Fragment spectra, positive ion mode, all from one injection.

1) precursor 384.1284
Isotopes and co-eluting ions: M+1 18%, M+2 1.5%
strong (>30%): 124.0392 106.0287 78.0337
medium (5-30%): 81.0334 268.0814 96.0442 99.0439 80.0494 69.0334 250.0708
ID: Ion formula probably C17H22NO9+. RT = 4.5 min Energy setting: 60.
Peaks: 268.0814 C12H14NO6+; 250.0708 C12H12NO5+; 124.0392 C6H6NO2+; 106.0287 C6H4NO+; 99.0439 C5H7O2+; 96.0442 C5H6NO+; 81.0334 C5H5O+; 80.0494 C5H6N+; 78.0337 C5H4N+; 69.0334 C4H5O+

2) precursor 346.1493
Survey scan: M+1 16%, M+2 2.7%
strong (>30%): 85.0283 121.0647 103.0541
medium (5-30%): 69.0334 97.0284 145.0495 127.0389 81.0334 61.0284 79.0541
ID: C15H24NO8+; most likely C15H20O8 as [M+NH4]+. No structure assigned. RT = 4.5 min Energy setting: 60.
Chance of each structure for C15H20O8 [M+NH4]+: 3-phenyllactyl-glucose, O=C(OC1OC(CO)C(O)C(O)C1O)C(O)Cc1ccccc1, p=0.14; O=C(O)C(Cc1ccccc1)OC1OC(CO)C(O)C(O)C1O (in silico), p=0.06; O=C(O)C(COC1OC(CO)C(O)C(O)C1O)c1ccccc1, p=0.03; none of these, p=0.77
Peaks: 145.0495 C6H9O4+; 127.0389 C6H7O3+; 121.0647 C8H9O+; 103.0541 C8H7+; 97.0284 C5H5O2+; 85.0283 C4H5O2+; 81.0334 C5H5O+; 79.0541 C6H7+; 69.0334 C4H5O+; 61.0284 C2H5O2+

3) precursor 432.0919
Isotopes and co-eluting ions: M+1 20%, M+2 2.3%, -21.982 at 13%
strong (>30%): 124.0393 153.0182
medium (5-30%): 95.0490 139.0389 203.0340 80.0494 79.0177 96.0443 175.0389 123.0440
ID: The ion is best explained as C20H18NO10+. RT = 4.5 min Energy setting: 60.
Peaks: 203.0340 C11H7O4+; 175.0389 C10H7O3+; 153.0182 C7H5O4+; 139.0389 C7H7O3+; 123.0440 C7H7O2+; 95.0490 C6H7O+; 79.0177 C5H3O+

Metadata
Species: Quercus ilex
Instrument: Thermo Q Exactive Orbitrap
Run details: material: leaf; treatment: control (watered, not inoculated); time: day 12; method: positive mode; chromatography: Reversed phase; ACQUITY UPLC BEH C18 (100 x 2.1mm,1.7um)
Dataset: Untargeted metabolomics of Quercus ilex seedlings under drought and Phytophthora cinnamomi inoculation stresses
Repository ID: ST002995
